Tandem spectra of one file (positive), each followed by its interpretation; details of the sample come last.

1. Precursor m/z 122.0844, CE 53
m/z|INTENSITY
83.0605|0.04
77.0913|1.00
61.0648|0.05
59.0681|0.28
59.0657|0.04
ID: No confident match or formula. Elutes at 707 s.

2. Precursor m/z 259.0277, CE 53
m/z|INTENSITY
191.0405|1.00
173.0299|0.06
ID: No annotation. Elutes at 710 s.

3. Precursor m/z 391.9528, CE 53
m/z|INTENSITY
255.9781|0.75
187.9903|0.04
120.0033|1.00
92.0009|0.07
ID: No confident match or formula. Elutes at 710 s.

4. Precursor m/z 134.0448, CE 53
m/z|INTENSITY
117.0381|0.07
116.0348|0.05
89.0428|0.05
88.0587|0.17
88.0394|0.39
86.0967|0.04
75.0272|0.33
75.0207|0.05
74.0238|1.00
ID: Aspartic acid, NC(CC(=O)O)C(=O)O; C4H7NO4, [M+H]+. No standard was run. Class: Carboxylic acids and derivatives. Elutes at 722 s.
Structure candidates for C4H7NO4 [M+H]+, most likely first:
  Aspartic acid, NC(CC(=O)O)C(=O)O: 0.98
  other: 0.02
Peak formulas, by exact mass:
  116.0348: C4H6NO3+ (H2O lost)
  88.0394: C3H6NO2+ (CH2O2 lost)
  74.0238: C2H4NO2+ (C2H4O2 lost)

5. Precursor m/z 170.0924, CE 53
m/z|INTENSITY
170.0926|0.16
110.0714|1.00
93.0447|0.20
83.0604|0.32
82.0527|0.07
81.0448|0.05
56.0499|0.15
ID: Histidine methyl ester, C7H11N3O2, [M+H]+, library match (level 2). SMILES COC(=O)C(N)Cc1cnc[nH]1. (Organic acids and derivatives / Carboxylic acids and derivatives). Elutes at 723 s.
Peak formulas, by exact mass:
  170.0926: C7H12N3O2+ (precursor)
  110.0714: C5H8N3+ histidine immonium
  93.0447: C5H5N2+ (C2H7NO2 lost)
  83.0604: C4H7N2+ (C3H5NO2 lost)
  81.0448: C4H5N2+ (C3H7NO2 lost)
  56.0499: C3H6N+

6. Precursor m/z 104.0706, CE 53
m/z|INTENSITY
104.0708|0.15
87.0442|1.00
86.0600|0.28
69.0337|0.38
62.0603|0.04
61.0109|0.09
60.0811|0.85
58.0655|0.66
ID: Ion C4H10NO2+, likely [M+H]+ of C4H9NO2; structure open. Elutes at 726 s.
Structure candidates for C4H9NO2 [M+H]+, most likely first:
  gamma-Aminobutyric acid, NCCCC(=O)O: 0.29
  3-Aminobutanoic acid, CC(N)CC(=O)O: 0.04
  other: 0.67
Peak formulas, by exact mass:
  104.0708: C4H10NO2+ (precursor)
  87.0442: C4H7O2+ (NH3 lost)
  86.0600: C4H8NO+ (H2O lost)
  69.0337: C4H5O+ (H2O + NH3 lost)
  62.0603: C2H8NO+ (C2H2O lost)
  60.0811: C3H10N+ (CO2 lost)
  58.0655: C3H8N+ (CH2O2 lost)

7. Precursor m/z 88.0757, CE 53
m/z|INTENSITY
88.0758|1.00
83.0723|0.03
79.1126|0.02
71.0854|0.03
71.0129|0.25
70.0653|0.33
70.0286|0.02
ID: Ion C4H10NO+, likely [M+H]+ of C4H9NO; structure open. Elutes at 726 s.
Structure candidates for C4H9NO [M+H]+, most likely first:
  2-(1-Aziridinyl)ethanol, OCCN1CC1: 0.15
  pyrrolidin-3-ol, OC1CCNC1: 0.06
  Morpholine, C1COCCN1: 0.06
  3-aminobutan-2-one, CC(=O)C(C)N: 0.04
  other: 0.69
Peak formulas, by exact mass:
  88.0758: C4H10NO+ (precursor)
  70.0653: C4H8N+ (H2O lost)

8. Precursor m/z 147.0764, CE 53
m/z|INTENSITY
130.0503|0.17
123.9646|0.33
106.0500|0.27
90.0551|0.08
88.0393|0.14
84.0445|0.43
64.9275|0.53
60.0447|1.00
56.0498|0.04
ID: The ion is C5H11N2O3+. Class: Carboxylic acids and derivatives. Elutes at 729 s.
Peak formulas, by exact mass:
  130.0503: C5H8NO3+ (NH3 lost)
  106.0500: C3H8NO3+ (C2H3N lost)
  90.0551: C3H8NO2+ (C2H3NO lost)
  88.0393: C3H6NO2+ (C2H5NO lost)
  84.0445: C4H6NO+ (CH5NO2 lost)
  60.0447: C2H6NO+ (C3H5NO2 lost)
  56.0498: C3H6N+ (C2H5NO3 lost)

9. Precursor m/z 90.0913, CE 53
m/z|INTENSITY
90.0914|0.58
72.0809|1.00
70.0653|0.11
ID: Ion C4H12NO+, likely [M+H]+ of C4H11NO; structure open. Class: Organonitrogen compounds. Elutes at 733 s.
Structure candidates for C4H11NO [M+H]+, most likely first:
  Dimethylethanolamine, CN(C)CCO: 0.41
  2-(ethylamino)ethanol, CCNCCO: 0.08
  other: 0.51
Peak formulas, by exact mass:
  90.0914: C4H12NO+ (precursor)
  72.0809: C4H10N+ (H2O lost)

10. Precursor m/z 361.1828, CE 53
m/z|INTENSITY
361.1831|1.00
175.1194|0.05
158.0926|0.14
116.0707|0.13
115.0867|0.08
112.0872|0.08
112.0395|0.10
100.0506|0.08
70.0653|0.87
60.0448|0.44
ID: Ion C13H25N6O6+, likely [M+H]+ of C13H24N6O6; structure open. Class: Polypeptides. Elutes at 735 s.
Peak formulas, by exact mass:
  361.1831: C13H25N6O6+ (precursor)
  175.1194: C6H15N4O2+
  158.0926: C6H12N3O2+
  116.0707: C5H10NO2+
  115.0867: C5H11N2O+
  112.0872: C5H10N3+
  112.0395: C5H6NO2+
  100.0506: C3H6N3O+
  70.0653: C4H8N+
  60.0448: C2H6NO+

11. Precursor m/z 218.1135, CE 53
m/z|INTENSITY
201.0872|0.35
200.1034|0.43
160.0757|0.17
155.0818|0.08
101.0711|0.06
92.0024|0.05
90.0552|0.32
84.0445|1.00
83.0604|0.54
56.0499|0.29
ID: Ion C8H16N3O4+, likely [M+H]+ of C8H15N3O4; structure open. Class: Carboxylic acids and derivatives. Elutes at 739 s.
Structure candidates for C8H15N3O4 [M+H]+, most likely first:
  H-Gln-Ala-OH, CC(NC(=O)C(N)CCC(N)=O)C(=O)O: 0.52
  other: 0.48
Peak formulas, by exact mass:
  201.0872: C8H13N2O4+ (NH3 lost)
  200.1034: C8H14N3O3+ (H2O lost)
  155.0818: C7H11N2O2+ (CH5NO2 lost)
  101.0711: C4H9N2O+
  90.0552: C3H8NO2+
  84.0445: C4H6NO+
  83.0604: C4H7N2+
  56.0499: C3H6N+

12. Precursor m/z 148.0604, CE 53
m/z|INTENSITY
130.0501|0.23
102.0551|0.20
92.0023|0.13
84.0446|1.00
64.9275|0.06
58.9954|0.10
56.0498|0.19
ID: glutamic acid, NC(CCC(=O)O)C(=O)O; C5H9NO4, [M+H]+. No standard was run. Class: Carboxylic acids and derivatives. Elutes at 739 s.
Structure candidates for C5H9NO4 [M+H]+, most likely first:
  glutamic acid, NC(CCC(=O)O)C(=O)O: 0.91
  other: 0.09
Peak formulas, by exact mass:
  130.0501: C5H8NO3+ (H2O lost)
  102.0551: C4H8NO2+ (CH2O2 lost)
  84.0446: C4H6NO+ (CH2O2 + H2O lost)
  56.0498: C3H6N+ (C2H4O4 lost)

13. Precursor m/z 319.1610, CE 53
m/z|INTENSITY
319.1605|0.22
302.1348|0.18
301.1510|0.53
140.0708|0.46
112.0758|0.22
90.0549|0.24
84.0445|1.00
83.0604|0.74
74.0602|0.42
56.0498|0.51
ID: Ion C12H23N4O6+, likely [M+H]+ of C12H22N4O6; structure open. Elutes at 742 s.
Structure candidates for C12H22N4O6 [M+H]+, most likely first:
  Gln-Thr-Ala, CC(NC(=O)C(NC(=O)C(N)CCC(N)=O)C(C)O)C(=O)O: 0.44
  other: 0.56
Peak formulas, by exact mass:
  319.1605: C12H23N4O6+ (precursor)
  302.1348: C12H20N3O6+ (NH3 lost)
  301.1510: C12H21N4O5+ (H2O lost)
  140.0708: C7H10NO2+
  112.0758: C6H10NO+
  90.0549: C3H8NO2+
  84.0445: C4H6NO+
  83.0604: C4H7N2+
  74.0602: C3H8NO+
  56.0498: C3H6N+

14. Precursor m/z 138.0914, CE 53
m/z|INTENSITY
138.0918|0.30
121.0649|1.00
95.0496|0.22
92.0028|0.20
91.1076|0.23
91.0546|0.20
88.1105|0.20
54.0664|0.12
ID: The ion is C8H12NO+. Class: Benzene and substituted derivatives. Elutes at 742 s.
Peak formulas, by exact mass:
  138.0918: C8H12NO+ (precursor)
  121.0649: C8H9O+ (NH3 lost)
  95.0496: C6H7O+ (C2H5N lost)
  91.0546: C7H7+ (CH5NO lost)

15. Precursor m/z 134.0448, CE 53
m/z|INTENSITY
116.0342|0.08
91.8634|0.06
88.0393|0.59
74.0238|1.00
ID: Aspartic acid, NC(CC(=O)O)C(=O)O; C4H7NO4, [M+H]+. No standard was run. Class: Carboxylic acids and derivatives. Elutes at 745 s.
Structure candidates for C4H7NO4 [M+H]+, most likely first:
  Aspartic acid, NC(CC(=O)O)C(=O)O: 0.97
  other: 0.03
Peak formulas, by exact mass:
  116.0342: C4H6NO3+ (H2O lost)
  88.0393: C3H6NO2+ (CH2O2 lost)
  74.0238: C2H4NO2+ (C2H4O2 lost)

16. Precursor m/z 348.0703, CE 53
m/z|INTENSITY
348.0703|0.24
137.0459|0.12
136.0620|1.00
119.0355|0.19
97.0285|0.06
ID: Putatively adenosine 5'-monophosphate (C10H14N5O7P, [M+H]+): Nc1ncnc2c1ncn2C1OC(COP(=O)(O)O)C(O)C1O Could also be 2'-Deoxyguanosine 5'-monophosphate (Nc1nc(=O)c2ncn(C3CC(O)C(COP(=O)(O)O)O3)c2[nH]1). (Nucleosides, nucleotides, and analogues / Purine nucleotides). Elutes at 745 s.
Peak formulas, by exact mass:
  348.0703: C10H15N5O7P+ (precursor)
  137.0459: C5H5N4O+
  136.0620: C5H6N5+
  119.0355: C5H3N4+
  97.0285: C5H5O2+

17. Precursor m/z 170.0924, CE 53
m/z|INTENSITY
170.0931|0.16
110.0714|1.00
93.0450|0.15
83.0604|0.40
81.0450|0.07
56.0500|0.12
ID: Histidine methyl ester, C7H11N3O2, [M+H]+, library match (level 2). SMILES COC(=O)C(N)Cc1cnc[nH]1. Compound class: Carboxylic acids and derivatives. Elutes at 746 s.
Peak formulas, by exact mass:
  170.0931: C7H12N3O2+ (precursor)
  110.0714: C5H8N3+ histidine immonium
  93.0450: C5H5N2+ (C2H7NO2 lost)
  83.0604: C4H7N2+ (C3H5NO2 lost)
  81.0450: C4H5N2+ (C3H7NO2 lost)
  56.0500: C3H6N+

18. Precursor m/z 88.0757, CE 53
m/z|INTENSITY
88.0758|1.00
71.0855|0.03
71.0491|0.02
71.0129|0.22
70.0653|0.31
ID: Ion C4H10NO+, likely [M+H]+ of C4H9NO; structure open. Elutes at 748 s.
Structure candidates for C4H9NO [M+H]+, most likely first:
  2-(1-Aziridinyl)ethanol, OCCN1CC1: 0.32
  pyrrolidin-3-ol, OC1CCNC1: 0.06
  3-aminobutan-2-one, CC(=O)C(C)N: 0.05
  other: 0.57
Peak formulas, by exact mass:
  88.0758: C4H10NO+ (precursor)
  71.0491: C4H7O+ (NH3 lost)
  70.0653: C4H8N+ (H2O lost)

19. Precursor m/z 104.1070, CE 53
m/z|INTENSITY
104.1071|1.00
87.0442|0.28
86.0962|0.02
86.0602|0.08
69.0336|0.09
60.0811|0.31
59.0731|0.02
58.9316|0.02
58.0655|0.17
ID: Choline, C[N+](C)(C)CCO; C5H14NO, [M]+. No standard was run. Class: Organonitrogen compounds. Elutes at 749 s.
Structure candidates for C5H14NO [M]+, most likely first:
  Choline, C[N+](C)(C)CCO: 0.96
  other: 0.04
Peak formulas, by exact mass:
  104.1071: C5H14NO+ (precursor)
  86.0962: C5H12N+ (H2O lost)
  60.0811: C3H10N+ protonated trimethylamine
  58.0655: C3H8N+ dimethyliminium

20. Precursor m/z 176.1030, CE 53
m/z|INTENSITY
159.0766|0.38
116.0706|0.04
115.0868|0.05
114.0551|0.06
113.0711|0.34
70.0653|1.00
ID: Citrulline, C6H13N3O3, [M+H]+, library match (level 2). SMILES C(N)(CCCNC(N)=O)C(=O)O. Belongs to Organic acids and derivatives / Carboxylic acids and derivatives. Elutes at 752 s.
Peak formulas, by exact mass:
  159.0766: C6H11N2O3+ (NH3 lost)
  116.0706: C5H10NO2+ (CH4N2O lost)
  115.0868: C5H11N2O+ (CH3NO2 lost)
  114.0551: C5H8NO2+ (CH6N2O lost)
  113.0711: C5H9N2O+ (CH5NO2 lost)
  70.0653: C4H8N+

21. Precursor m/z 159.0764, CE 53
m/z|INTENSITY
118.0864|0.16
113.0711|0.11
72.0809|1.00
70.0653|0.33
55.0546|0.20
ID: The ion is C6H11N2O3+. Elutes at 752 s.
Peak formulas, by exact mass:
  113.0711: C5H9N2O+ (CH2O2 lost)
  72.0809: C4H10N+ (C2HNO3 lost)
  70.0653: C4H8N+ (C2H3NO3 lost)
  55.0546: C4H7+

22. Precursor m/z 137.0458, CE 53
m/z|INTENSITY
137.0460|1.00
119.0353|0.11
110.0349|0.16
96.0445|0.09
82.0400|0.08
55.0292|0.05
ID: Ion C5H5N4O+, likely [M+H]+ of C5H4N4O; structure open. Elutes at 752 s.
Structure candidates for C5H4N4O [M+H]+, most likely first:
  Hypoxanthine, Oc1ncnc2nc[nH]c12: 0.34
  Allopurinol, Oc1ncnc2n[nH]cc12: 0.13
  8H-purin-2-ol, Oc1ncc2c(n1)=NCN=2: 0.04
  other: 0.49
Peak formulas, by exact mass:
  137.0460: C5H5N4O+ (precursor)
  119.0353: C5H3N4+ (H2O lost)
  110.0349: C4H4N3O+ (HCN lost)
  82.0400: C3H4N3+ (C2HNO lost)
  55.0292: C2H3N2+ (C3H2N2O lost)

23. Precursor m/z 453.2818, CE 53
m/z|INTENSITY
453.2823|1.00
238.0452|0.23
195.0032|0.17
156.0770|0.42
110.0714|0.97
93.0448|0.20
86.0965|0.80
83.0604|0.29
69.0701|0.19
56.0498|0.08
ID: The ion is C21H37N6O5+. Class: Polypeptides. Elutes at 765 s.
Peak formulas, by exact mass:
  453.2823: C21H37N6O5+ (precursor)
  238.0452: C9H8N3O5+
  156.0770: C6H10N3O2+
  110.0714: C5H8N3+
  93.0448: C5H5N2+
  86.0965: C5H12N+
  83.0604: C4H7N2+
  69.0701: C5H9+
  56.0498: C3H6N+

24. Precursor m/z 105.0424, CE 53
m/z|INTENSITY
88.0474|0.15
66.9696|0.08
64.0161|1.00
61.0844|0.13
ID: The ion is C4H6N2Na+. Another ion of the same compound would help confirm this. Elutes at 771 s.
Peak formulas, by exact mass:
  64.0161: C2H3NNa+ (C2H3N lost)

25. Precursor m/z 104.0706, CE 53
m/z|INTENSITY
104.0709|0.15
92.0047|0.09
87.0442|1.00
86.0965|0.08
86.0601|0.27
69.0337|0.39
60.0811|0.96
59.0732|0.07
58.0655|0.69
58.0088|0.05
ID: Ion C4H10NO2+, likely [M+H]+ of C4H9NO2; structure open. Elutes at 772 s.
Structure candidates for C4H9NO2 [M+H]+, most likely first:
  gamma-Aminobutyric acid, NCCCC(=O)O: 0.29
  3-Aminobutanoic acid, CC(N)CC(=O)O: 0.04
  other: 0.67
Peak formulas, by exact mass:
  104.0709: C4H10NO2+ (precursor)
  87.0442: C4H7O2+ (NH3 lost)
  86.0601: C4H8NO+ (H2O lost)
  69.0337: C4H5O+ (H2O + NH3 lost)
  60.0811: C3H10N+ (CO2 lost)
  58.0655: C3H8N+ (CH2O2 lost)

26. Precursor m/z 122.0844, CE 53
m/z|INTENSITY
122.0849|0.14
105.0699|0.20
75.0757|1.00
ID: No confident match or formula. Elutes at 774 s.

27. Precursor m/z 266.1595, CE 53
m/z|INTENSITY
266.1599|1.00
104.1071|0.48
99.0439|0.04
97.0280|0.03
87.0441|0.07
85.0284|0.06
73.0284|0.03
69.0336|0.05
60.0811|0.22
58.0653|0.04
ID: The ion is C11H24NO6+. Class: Organooxygen compounds. Elutes at 781 s.
Peak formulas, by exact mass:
  266.1599: C11H24NO6+ (precursor)
  104.1071: C5H14NO+
  99.0439: C5H7O2+
  97.0280: C5H5O2+
  87.0441: C4H7O2+
  85.0284: C4H5O2+
  73.0284: C3H5O2+
  69.0336: C4H5O+
  60.0811: C3H10N+
  58.0653: C3H8N+

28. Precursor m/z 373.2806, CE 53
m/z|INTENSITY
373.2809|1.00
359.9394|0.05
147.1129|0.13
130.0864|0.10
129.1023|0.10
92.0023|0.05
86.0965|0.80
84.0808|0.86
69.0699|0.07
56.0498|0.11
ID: Level 3: C18H36N4O4 | [M+H]+ | isoleucylisoleucyllysine or isomer | CCC(C)C(N)C(=O)NC(C(=O)NC(CCCCN)C(=O)O)C(C)CC. (Organic Polymers > Polypeptides). Elutes at 791 s.
Peak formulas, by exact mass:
  373.2809: C18H37N4O4+ (precursor)
  147.1129: C6H15N2O2+
  130.0864: C6H12NO2+
  129.1023: C6H13N2O+
  86.0965: C5H12N+
  84.0808: C5H10N+

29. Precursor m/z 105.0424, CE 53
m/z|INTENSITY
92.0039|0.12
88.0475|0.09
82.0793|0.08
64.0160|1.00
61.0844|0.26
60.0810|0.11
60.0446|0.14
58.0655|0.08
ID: The ion is C4H6N2Na+. Another ion of the same compound would help confirm this. Elutes at 794 s.
Peak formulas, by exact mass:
  64.0160: C2H3NNa+ (C2H3N lost)

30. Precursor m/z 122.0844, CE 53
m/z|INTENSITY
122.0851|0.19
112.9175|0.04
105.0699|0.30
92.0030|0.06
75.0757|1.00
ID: Unknown. Elutes at 797 s.

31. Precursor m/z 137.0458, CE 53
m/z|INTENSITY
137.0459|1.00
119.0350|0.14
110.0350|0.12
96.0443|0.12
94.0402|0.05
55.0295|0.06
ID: Ion C5H5N4O+, likely [M+H]+ of C5H4N4O; structure open. Elutes at 797 s.
Structure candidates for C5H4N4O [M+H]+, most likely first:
  Hypoxanthine, Oc1ncnc2nc[nH]c12: 0.38
  Allopurinol, Oc1ncnc2n[nH]cc12: 0.13
  1,8-dihydropurin-6-one, O=c1[nH]cnc2c1=NCN=2: 0.07
  other: 0.42
Peak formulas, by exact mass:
  137.0459: C5H5N4O+ (precursor)
  119.0350: C5H3N4+ (H2O lost)
  110.0350: C4H4N3O+ (HCN lost)
  94.0402: C4H4N3+ (HNCO lost)
  55.0295: C2H3N2+ (C3H2N2O lost)

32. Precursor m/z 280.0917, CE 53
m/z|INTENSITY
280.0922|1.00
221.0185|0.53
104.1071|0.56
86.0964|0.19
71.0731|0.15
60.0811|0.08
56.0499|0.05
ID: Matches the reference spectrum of Glycero-3-phosphocholine. Formula C8H20NO6P, ion [M+Na]+, structure C[N+](C)(C)CCOP(=O)([O-])OCC(O)CO. Belongs to Lipids and lipid-like molecules > Glycerophospholipids. Elutes at 800 s.
Peak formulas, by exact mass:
  280.0922: C8H20NNaO6P+ (precursor)
  221.0185: C5H11NaO6P+ (C3H9N lost)
  104.1071: C5H14NO+ choline
  86.0964: C5H12N+
  60.0811: C3H10N+ protonated trimethylamine

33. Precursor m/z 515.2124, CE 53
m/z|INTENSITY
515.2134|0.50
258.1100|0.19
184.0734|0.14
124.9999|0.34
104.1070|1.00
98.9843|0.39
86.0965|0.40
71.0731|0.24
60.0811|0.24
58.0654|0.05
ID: The ion is C16H41N2O12P2+. Class: Glycerophospholipids. Elutes at 803 s.
Structure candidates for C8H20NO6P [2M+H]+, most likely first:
  Glycero-3-phosphocholine, C[N+](C)(C)CCOP(=O)([O-])OCC(O)CO: 0.30
  other: 0.70
Peak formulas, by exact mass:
  515.2134: C16H41N2O12P2+ (precursor)
  258.1100: C8H21NO6P+
  184.0734: C5H15NO4P+
  124.9999: C2H6O4P+
  104.1070: C5H14NO+
  98.9843: H4O4P+
  86.0965: C5H12N+
  60.0811: C3H10N+
  58.0654: C3H8N+

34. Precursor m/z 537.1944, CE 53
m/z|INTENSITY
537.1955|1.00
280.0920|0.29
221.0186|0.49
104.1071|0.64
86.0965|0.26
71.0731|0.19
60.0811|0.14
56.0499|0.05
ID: The ion is C16H40N2NaO12P2+. Class: Glycerophospholipids. Elutes at 804 s.
Structure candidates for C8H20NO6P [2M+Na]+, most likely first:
  Glycero-3-phosphocholine, C[N+](C)(C)CCOP(=O)([O-])OCC(O)CO: 0.30
  other: 0.70
Peak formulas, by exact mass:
  537.1955: C16H40N2NaO12P2+ (precursor)
  280.0920: C8H20NNaO6P+
  104.1071: C5H14NO+
  86.0965: C5H12N+
  60.0811: C3H10N+
  56.0499: C3H6N+

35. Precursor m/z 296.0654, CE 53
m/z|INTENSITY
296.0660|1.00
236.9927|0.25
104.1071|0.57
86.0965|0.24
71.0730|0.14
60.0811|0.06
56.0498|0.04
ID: Glycero-3-phosphocholine, C[N+](C)(C)CCOP(=O)([O-])OCC(O)CO; C8H20NO6P, [M+K]+. No standard was run. Class: Glycerophospholipids. Elutes at 804 s.
Structure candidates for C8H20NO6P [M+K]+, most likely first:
  Glycero-3-phosphocholine, C[N+](C)(C)CCOP(=O)([O-])OCC(O)CO: 0.92
  other: 0.08
Peak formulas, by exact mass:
  296.0660: C8H20KNO6P+ (precursor)
  236.9927: C5H11KO6P+ (C3H9N lost)
  104.1071: C5H14NO+ choline
  86.0965: C5H12N+
  60.0811: C3H10N+ protonated trimethylamine
  56.0498: C3H6N+

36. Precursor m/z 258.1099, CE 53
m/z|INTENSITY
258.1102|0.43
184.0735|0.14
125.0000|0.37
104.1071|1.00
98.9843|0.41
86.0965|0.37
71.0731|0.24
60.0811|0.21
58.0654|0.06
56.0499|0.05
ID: C8H21NO6P, seen as [M]+. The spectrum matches Glycero-3-phosphocholine, P(=O)(O)(OCC[N+](C)(C)C)OCC(O)CO (MSI level 2). Class: Lipids and lipid-like molecules > Glycerophospholipids. Elutes at 806 s.
Peak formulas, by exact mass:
  258.1102: C8H21NO6P+ (precursor)
  184.0735: C5H15NO4P+ phosphocholine head group
  125.0000: C2H6O4P+
  104.1071: C5H14NO+ choline
  98.9843: H4O4P+
  86.0965: C5H12N+
  60.0811: C3H10N+ protonated trimethylamine
  58.0654: C3H8N+ dimethyliminium
  56.0499: C3H6N+

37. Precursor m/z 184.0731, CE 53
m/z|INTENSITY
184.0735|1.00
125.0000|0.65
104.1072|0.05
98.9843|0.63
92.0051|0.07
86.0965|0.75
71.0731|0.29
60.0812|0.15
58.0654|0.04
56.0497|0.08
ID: The ion is C5H15NO4P+. Elutes at 807 s.
Peak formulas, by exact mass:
  184.0735: C5H15NO4P+ (precursor)
  125.0000: C2H6O4P+ (C3H9N lost)
  104.1072: C5H14NO+ (HPO3 lost)
  98.9843: H4O4P+ (C5H11N lost)
  86.0965: C5H12N+ (H3PO4 lost)
  60.0812: C3H10N+
  58.0654: C3H8N+
  56.0497: C3H6N+

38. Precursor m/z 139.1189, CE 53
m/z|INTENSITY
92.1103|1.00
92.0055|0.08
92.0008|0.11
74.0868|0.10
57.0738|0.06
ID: Unknown. Elutes at 810 s.

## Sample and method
Mass spectrometer: Thermo Q Exactive Orbitrap
Run type: pooled QC
Run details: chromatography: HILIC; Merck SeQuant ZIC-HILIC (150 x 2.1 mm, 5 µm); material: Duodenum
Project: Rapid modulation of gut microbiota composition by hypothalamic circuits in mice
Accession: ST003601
